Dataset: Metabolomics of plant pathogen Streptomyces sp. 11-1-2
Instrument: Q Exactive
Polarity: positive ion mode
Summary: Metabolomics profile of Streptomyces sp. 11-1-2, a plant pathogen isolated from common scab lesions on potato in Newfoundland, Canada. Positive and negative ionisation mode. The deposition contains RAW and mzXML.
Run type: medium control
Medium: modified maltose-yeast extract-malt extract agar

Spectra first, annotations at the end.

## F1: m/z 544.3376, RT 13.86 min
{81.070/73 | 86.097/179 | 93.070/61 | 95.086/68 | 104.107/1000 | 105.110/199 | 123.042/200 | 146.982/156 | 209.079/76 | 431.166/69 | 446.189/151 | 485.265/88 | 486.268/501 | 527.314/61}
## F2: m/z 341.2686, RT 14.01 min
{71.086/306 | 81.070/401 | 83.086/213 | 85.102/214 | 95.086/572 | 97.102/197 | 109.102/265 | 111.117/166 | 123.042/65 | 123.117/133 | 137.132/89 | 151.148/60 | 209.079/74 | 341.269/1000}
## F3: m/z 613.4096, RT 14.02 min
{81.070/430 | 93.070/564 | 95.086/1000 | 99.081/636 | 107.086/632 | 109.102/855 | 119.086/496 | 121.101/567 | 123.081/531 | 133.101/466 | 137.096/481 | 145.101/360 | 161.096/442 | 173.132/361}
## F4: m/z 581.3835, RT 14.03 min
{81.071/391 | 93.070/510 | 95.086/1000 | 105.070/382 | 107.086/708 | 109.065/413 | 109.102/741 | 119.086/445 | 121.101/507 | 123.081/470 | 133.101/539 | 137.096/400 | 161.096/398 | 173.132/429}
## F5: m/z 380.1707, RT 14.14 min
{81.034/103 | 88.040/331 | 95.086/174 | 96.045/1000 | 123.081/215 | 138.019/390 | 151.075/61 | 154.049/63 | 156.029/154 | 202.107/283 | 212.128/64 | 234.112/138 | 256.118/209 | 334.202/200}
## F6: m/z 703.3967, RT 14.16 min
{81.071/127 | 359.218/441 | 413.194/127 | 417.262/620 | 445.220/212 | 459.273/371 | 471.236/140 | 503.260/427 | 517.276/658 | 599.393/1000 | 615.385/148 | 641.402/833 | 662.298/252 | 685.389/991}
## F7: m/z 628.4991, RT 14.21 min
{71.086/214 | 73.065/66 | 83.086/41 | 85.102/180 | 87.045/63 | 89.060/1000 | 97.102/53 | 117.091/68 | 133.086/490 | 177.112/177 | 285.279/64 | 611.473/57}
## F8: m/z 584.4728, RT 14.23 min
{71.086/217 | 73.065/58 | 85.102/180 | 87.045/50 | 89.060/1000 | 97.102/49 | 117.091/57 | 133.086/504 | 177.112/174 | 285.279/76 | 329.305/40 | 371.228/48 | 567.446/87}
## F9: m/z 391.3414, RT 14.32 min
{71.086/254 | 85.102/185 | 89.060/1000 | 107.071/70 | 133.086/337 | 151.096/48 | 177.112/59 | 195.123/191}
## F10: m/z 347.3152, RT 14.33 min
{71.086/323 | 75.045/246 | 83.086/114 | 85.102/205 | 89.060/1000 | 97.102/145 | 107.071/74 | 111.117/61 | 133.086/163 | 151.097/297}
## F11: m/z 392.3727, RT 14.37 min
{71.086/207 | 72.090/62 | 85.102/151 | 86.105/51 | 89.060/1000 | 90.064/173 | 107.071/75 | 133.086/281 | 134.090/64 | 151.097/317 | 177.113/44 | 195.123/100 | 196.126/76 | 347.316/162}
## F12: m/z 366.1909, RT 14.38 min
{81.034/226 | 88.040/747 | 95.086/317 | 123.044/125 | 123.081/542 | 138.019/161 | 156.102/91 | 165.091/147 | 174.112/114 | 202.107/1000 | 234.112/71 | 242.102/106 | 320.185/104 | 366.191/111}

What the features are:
F1 (544.3376): C26H52NNaO7P+; most likely C26H52NO7P as [M+Na]+. No structure assigned. Class: Glycerophospholipids.
Assigned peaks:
- 485.265: C23H43NaO7P+ loss of C3H9N
- 209.079: C9H14NaO4+
- 146.982: C2H5NaO4P+
- 123.042: C5H8NaO2+
- 104.107: C5H14NO+
- 95.086: C7H11+
- 93.070: C7H9+
- 86.097: C5H12N+
- 81.070: C6H9+
F2 (341.2686): The ion is C20H37O4+. Estimated probability 0.99.
Assigned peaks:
- 341.269: C20H37O4+ (precursor)
- 151.148: C11H19+ loss of C9H18O4
- 137.132: C10H17+
- 123.117: C9H15+
- 111.117: C8H15+
- 109.102: C8H13+
- 97.102: C7H13+
- 95.086: C7H11+
- 85.102: C6H13+
- 83.086: C6H11+
- 81.070: C6H9+
- 71.086: C5H11+
F3 (613.4096): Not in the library, but it fragments like carbenoxolone (CC1(C(=O)O)CCC2(C)CCC3(C)C(=CC(=O)C4C5(C)CCC(OC(=O)CCC(=O)O)C(C)(C)C5CCC43C)C2C1) offset by +42.0470 = +C3H6. Likely C37H56O7, observed as [M+H]+. Treat the relationship as a lead only.
Assigned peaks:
- 173.132: C13H17+
- 161.096: C11H13O+
- 145.101: C11H13+
- 137.096: C9H13O+
- 133.101: C10H13+
- 123.081: C8H11O+
- 121.101: C9H13+
- 119.086: C9H11+
- 109.102: C8H13+
- 107.086: C8H11+
- 95.086: C7H11+
- 93.070: C7H9+
- 81.070: C6H9+
F4 (581.3835): Ion formula probably C36H53O6+. Estimated probability 0.79.
Assigned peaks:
- 173.132: C13H17+
- 161.096: C11H13O+
- 137.096: C9H13O+
- 133.101: C10H13+
- 123.081: C8H11O+
- 121.101: C9H13+
- 119.086: C9H11+
- 109.102: C8H13+
- 109.065: C7H9O+
- 107.086: C8H11+
- 105.070: C8H9+
- 95.086: C7H11+
- 93.070: C7H9+
- 81.071: C6H9+
F5 (380.1707): The ion is C19H26NO7+. Estimated probability 1.00.
Assigned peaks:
- 256.118: C12H18NO5+ loss of C7H8O2
- 234.112: C13H16NO3+ loss of C6H10O4
- 212.128: C11H18NO3+ loss of C8H8O4
- 202.107: C9H16NO4+ loss of C10H10O3
- 156.029: C6H6NO4+
- 154.049: C7H8NO3+
- 151.075: C9H11O2+
- 138.019: C6H4NO3+
- 123.081: C8H11O+
- 96.045: C5H6NO+
- 95.086: C7H11+
- 88.040: C3H6NO2+
- 81.034: C5H5O+
F6 (703.3967): Formula only (level 4): C44H53F3O4, [M+H]+.
Assigned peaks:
- 685.389: C44H52F3O3+ loss of H2O
- 641.402: C42H54FO4+ loss of C2F2
- 517.276: C33H38FO4+ loss of C11H16F2
- 503.260: C32H36FO4+
- 471.236: C28H33F2O4+
- 445.220: C26H31F2O4+
- 81.071: C6H9+
F7 (628.4991): Level 3: related to the [M+NH4]+ ion of Polidocanol, CCCCCCCCCCCCOCCOCCOCCOCCOCCOCCOCCOCCOCCO, with +C2H4 (+28.0313 Da). So [M+NH4]+ of C32H66O10. Probably C2H4 more (chain two carbons longer, or two methyls); the site is not known.
Assigned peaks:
- 611.473: C32H67O10+ loss of NH3
- 285.279: C18H37O2+
- 177.112: C8H17O4+
- 133.086: C6H13O3+
- 117.091: C6H13O2+
- 97.102: C7H13+
- 89.060: C4H9O2+
- 87.045: C4H7O2+
- 85.102: C6H13+
- 83.086: C6H11+
- 73.065: C4H9O+
- 71.086: C5H11+
F8 (584.4728): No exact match. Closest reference: Polidocanol, CCCCCCCCCCCCOCCOCCOCCOCCOCCOCCOCCOCCOCCO ([M+NH4]+ 600.4681), shifted by -15.9949 (-O). Formula C30H62O9, [M+NH4]+. Reads as one oxygen fewer (a deoxy form). The link is tentative.
Assigned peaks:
- 567.446: C30H63O9+ loss of NH3
- 371.228: C16H35O9+
- 285.279: C18H37O2+
- 177.112: C8H17O4+
- 133.086: C6H13O3+
- 117.091: C6H13O2+
- 97.102: C7H13+
- 89.060: C4H9O2+
- 87.045: C4H7O2+
- 85.102: C6H13+
- 73.065: C4H9O+
- 71.086: C5H11+
F9 (391.3414): The ion is C22H47O5+. Class: Organooxygen compounds. Possibly formed in the source.
Assigned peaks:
- 195.123: C8H19O5+ loss of C14H28
- 151.096: C6H15O4+
- 107.071: C4H11O3+
- 85.102: C6H13+
- 71.086: C5H11+
F10 (347.3152): The ion is C20H43O4+. Class: Organooxygen compounds. Estimated probability 1.00. Possibly an in-source product of F11.
Assigned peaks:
- 151.097: C6H15O4+ loss of C14H28
- 111.117: C8H15+
- 107.071: C4H11O3+
- 97.102: C7H13+
- 85.102: C6H13+
- 83.086: C6H11+
- 75.045: C3H7O2+
- 71.086: C5H11+
F11 (392.3727): C22H50NO4+; most likely C22H46O4 as [M+NH4]+. No structure assigned. Estimated probability 0.95.
Ranked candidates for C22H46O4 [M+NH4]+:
- 2-[2-(2-hexadecoxyethoxy)ethoxy]ethanol, CCCCCCCCCCCCCCCCOCCOCCOCCO (0.50)
- something else (0.50)
Assigned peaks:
- 347.316: C20H43O4+ loss of C2H7N
- 151.097: C6H15O4+
- 107.071: C4H11O3+
- 85.102: C6H13+
- 71.086: C5H11+
F12 (366.1909): The ion is C19H28NO6+.
Assigned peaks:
- 366.191: C19H28NO6+ (precursor)
- 320.185: C18H26NO4+ loss of CH2O2
- 242.102: C11H16NO5+ loss of C8H12O
- 234.112: C13H16NO3+ loss of C6H12O3
- 202.107: C9H16NO4+ loss of C10H12O2
- 174.112: C8H16NO3+ loss of C11H12O3
- 165.091: C10H13O2+
- 156.102: C8H14NO2+
- 138.019: C6H4NO3+
- 123.081: C8H11O+
- 123.044: C7H7O2+
- 95.086: C7H11+
- 88.040: C3H6NO2+
- 81.034: C5H5O+
